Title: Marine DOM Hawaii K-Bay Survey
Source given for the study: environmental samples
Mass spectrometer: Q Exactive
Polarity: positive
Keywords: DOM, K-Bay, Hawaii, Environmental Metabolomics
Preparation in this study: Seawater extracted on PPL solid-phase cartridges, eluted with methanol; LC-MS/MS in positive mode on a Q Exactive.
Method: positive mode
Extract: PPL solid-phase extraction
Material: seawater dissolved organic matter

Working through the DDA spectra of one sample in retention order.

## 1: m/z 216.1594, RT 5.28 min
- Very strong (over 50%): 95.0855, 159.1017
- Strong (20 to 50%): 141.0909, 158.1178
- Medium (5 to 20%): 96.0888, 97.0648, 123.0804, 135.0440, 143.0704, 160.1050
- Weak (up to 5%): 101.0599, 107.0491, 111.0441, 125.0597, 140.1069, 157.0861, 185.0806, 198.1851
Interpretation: Ion formula C11H22NO3+; adduct and structure open. (p = 0.99)

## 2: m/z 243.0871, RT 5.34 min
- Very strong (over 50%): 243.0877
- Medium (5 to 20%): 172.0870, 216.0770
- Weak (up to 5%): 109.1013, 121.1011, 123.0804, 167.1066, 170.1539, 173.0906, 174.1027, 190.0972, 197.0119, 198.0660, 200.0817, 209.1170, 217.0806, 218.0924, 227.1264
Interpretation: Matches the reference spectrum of lumichrome. Formula C12H10N4O2, ion [M+H]+, structure c1c(C)c(C)cc2nc3c(=O)[nH]c(=O)[nH]c3nc12.

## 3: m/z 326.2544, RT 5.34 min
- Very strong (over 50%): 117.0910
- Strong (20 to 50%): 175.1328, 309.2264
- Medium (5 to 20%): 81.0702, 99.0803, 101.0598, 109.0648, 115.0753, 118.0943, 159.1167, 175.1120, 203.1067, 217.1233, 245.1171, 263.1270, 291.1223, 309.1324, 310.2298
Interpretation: C15H36NO6+; most likely C15H32O6 as [M+NH4]+. No structure assigned. Likely class: Organooxygen compounds. (p = 0.94)

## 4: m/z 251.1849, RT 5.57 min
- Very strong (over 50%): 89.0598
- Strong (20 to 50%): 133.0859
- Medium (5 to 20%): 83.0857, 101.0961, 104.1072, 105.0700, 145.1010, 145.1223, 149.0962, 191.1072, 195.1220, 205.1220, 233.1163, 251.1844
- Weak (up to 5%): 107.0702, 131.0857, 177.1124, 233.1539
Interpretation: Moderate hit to Tetraethyleneglycol monobutyl ether, CCCCOCCOCCOCCOCCO; C12H26O5 as [M+H]+. The formula is firmer than the structure.

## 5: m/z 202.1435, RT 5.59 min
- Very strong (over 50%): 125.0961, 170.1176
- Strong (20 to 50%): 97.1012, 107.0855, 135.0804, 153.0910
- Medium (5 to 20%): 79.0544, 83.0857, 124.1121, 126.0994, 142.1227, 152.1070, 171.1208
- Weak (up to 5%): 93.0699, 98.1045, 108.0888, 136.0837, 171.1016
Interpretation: C10H20NO3+; most likely C10H19NO3 as [M+H]+. No structure assigned. Likely class: Fatty Acyls. (p = 0.99).
Chance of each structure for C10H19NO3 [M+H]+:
  methyl 9-amino-9-oxononanoate, COC(=O)CCCCCCCC(N)=O (42%)
  10-amino-10-oxodecanoic acid, NC(=O)CCCCCCCCC(=O)O (3%)
  8-amino-3,6-dimethyl-8-oxooctanoic acid, CC(CCC(C)CC(=O)O)CC(N)=O (3%)
  none of these (52%)

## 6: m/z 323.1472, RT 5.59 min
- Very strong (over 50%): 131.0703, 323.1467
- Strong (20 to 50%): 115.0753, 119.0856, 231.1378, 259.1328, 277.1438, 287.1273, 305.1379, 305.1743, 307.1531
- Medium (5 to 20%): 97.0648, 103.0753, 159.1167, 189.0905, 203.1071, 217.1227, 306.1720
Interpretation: C17H23O6+; most likely C17H22O6 as [M+H]+. No structure assigned. (p = 0.91)

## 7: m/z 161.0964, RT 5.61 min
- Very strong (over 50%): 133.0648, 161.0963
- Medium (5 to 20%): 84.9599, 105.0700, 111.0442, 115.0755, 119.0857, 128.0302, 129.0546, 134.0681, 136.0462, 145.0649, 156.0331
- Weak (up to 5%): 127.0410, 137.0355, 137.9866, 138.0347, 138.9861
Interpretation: Ion formula C11H13O+; adduct and structure open. (p = 0.99)

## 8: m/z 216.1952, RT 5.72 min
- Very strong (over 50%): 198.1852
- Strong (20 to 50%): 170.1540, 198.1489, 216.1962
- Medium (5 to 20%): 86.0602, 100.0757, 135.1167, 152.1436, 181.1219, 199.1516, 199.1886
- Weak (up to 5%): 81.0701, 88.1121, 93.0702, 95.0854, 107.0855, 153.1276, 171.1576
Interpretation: C12H26NO2+; most likely C12H25NO2 as [M+H]+. No structure assigned. (p = 0.93)

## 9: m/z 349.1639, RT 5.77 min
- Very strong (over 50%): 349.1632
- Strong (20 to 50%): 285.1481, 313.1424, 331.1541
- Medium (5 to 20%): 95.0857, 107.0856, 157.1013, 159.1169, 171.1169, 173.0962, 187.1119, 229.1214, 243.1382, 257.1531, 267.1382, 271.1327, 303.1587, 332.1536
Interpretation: Ion formula C19H25O6+; adduct and structure open. (p = 1.00)

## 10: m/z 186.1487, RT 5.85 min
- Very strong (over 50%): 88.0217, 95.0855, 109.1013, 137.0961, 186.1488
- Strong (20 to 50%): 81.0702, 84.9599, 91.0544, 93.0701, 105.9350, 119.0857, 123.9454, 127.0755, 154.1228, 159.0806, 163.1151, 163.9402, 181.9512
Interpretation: C10H20NO2+; most likely C10H19NO2 as [M+H]+. No structure assigned. (p = 0.91).
Chance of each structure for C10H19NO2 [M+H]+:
  methyl 2-[1-(aminomethyl)cyclohexyl]acetate, COC(=O)CC1(CN)CCCCC1 (47%)
  none of these (53%)

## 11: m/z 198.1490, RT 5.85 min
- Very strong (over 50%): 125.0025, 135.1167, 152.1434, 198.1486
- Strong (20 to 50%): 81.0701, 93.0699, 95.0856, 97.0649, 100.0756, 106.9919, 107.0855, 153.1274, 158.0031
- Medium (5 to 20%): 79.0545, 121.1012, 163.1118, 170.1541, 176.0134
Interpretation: Ion formula C11H20NO2+; adduct and structure open. (p = 1.00).
Chance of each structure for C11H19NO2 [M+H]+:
  azacyclododecane-2,12-dione, O=C1CCCCCCCCCC(=O)N1 (11%)
  none of these (89%)

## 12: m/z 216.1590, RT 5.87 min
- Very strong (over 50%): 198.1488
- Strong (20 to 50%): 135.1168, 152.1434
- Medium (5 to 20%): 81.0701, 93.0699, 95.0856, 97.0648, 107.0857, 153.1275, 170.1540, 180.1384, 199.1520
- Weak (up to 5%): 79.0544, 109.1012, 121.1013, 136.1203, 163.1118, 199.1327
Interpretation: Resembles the [M+H]+ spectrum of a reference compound (CCCC(C)CC(CN)CC(=O)O, m/z 188.1645); the precursor differs by +CO. That gives C11H21NO3 ([M+H]+). The formula is firmer than the structure.

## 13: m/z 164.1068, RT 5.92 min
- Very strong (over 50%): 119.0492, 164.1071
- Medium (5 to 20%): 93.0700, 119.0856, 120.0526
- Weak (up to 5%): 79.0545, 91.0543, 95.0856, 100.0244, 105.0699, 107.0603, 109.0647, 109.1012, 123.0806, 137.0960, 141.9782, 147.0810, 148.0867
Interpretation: Ion formula C10H14NO+; adduct and structure open. (p = 1.00)

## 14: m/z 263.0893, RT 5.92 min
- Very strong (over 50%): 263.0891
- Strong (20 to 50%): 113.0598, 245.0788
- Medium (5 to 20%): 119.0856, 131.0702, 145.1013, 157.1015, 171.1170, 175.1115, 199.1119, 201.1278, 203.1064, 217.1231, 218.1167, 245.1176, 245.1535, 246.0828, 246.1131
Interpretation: C12H16NaO5+; most likely C12H16O5 as [M+Na]+. No structure assigned. (p = 0.96)

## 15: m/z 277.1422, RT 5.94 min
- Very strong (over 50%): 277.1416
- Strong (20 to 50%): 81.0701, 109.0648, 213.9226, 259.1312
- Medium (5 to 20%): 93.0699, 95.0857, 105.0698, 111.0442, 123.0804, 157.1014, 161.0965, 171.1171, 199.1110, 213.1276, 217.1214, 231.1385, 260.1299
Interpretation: Ion formula C16H21O4+; adduct and structure open. (p = 1.00)

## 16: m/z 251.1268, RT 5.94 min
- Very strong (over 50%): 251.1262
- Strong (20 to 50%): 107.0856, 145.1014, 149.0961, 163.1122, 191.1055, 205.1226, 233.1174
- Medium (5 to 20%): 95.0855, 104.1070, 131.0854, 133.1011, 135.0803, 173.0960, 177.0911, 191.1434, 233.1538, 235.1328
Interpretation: Ion formula C14H19O4+; adduct and structure open. (p = 1.00)

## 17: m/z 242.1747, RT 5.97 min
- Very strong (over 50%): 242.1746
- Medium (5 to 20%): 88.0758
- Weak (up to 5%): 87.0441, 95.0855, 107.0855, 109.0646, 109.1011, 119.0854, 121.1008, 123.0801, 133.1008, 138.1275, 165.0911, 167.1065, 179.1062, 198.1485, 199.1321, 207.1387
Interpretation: Ion formula C13H24NO3+; adduct and structure open. Another ion of the same compound would help confirm this. (p = 0.95)

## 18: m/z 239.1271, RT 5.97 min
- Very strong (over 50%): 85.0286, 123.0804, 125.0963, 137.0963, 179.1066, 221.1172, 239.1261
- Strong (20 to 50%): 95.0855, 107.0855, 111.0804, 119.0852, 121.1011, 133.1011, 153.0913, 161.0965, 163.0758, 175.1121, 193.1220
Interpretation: C13H19O4+; most likely C13H18O4 as [M+H]+. No structure assigned. (p = 0.94)

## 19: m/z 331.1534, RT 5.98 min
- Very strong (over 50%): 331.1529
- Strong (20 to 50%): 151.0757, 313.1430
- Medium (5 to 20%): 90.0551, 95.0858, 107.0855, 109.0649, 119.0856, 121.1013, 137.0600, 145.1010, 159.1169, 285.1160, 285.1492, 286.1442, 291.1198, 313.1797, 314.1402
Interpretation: Ion formula C19H23O5+; adduct and structure open. (p = 0.98).
Chance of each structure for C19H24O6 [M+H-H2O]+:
  Eurycomalactone, CC1=CC(=O)C(O)C2(C)C1CC(=O)C1(C)C3C(=O)OC(C3C)C(O)C12 (18%)
  none of these (82%)

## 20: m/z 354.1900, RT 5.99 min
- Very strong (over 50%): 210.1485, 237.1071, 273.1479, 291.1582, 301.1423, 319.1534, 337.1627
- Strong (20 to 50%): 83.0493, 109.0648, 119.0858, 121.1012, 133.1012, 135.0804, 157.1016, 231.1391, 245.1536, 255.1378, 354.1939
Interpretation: Ion formula C18H28NO6+; adduct and structure open. (p = 1.00)

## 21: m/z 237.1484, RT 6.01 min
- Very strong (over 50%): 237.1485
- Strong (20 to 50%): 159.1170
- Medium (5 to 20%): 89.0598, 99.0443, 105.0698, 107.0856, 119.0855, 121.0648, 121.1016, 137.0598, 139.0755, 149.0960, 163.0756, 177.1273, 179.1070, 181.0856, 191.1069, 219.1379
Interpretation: C14H21O3+; most likely C14H20O3 as [M+H]+. No structure assigned. (p = 0.87)

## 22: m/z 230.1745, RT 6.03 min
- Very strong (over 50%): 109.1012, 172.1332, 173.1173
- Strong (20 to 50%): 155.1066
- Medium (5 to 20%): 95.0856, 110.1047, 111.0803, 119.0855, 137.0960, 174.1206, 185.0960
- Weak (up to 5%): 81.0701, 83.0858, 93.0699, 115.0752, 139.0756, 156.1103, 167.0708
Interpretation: Ion formula C12H24NO3+; adduct and structure open. (p = 0.94)

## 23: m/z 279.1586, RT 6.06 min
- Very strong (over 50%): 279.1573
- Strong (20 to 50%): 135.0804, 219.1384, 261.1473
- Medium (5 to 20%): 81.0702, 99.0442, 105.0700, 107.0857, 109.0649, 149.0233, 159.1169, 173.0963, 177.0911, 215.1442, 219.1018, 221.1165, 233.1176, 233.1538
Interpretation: C16H23O4+; most likely C16H22O4 as [M+H]+. No structure assigned. (p = 0.90)

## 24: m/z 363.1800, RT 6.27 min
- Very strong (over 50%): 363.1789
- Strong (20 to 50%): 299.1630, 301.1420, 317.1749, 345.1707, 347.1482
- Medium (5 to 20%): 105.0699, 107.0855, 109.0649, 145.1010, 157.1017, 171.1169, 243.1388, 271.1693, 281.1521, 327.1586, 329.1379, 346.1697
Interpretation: Ion formula C20H27O6+; adduct and structure open. (p = 0.99)

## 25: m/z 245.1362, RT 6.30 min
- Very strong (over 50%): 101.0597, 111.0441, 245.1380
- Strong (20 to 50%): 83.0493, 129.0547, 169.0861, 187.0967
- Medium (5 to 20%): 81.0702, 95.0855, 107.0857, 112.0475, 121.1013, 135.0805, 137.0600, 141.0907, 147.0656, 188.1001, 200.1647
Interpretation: Ion formula C12H21O5+; adduct and structure open. (p = 0.99)

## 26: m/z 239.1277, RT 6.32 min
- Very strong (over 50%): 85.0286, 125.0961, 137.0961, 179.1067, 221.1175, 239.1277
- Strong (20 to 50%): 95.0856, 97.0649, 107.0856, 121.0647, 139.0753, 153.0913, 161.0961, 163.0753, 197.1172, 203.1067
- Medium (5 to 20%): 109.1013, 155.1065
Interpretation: Ion formula C13H19O4+; adduct and structure open. (p = 1.00)

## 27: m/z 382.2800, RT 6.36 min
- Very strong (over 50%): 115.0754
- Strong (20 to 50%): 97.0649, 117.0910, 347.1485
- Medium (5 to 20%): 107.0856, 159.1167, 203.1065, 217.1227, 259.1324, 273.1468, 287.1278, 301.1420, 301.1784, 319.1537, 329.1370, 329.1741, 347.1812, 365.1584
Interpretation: C18H40NO7+; most likely C18H36O7 as [M+NH4]+. No structure assigned. (p = 0.94)

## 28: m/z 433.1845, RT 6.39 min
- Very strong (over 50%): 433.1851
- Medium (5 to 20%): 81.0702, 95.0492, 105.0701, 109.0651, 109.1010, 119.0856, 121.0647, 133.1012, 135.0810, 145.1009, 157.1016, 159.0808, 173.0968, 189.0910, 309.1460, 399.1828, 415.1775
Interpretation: Best ion formula, uncertain: C23H29O8+. (p = 0.84)

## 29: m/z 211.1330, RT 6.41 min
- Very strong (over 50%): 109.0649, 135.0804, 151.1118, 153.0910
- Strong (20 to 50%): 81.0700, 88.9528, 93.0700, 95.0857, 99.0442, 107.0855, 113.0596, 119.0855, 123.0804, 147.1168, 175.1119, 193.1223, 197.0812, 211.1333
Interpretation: Ion formula C12H19O3+; adduct and structure open. (p = 1.00)
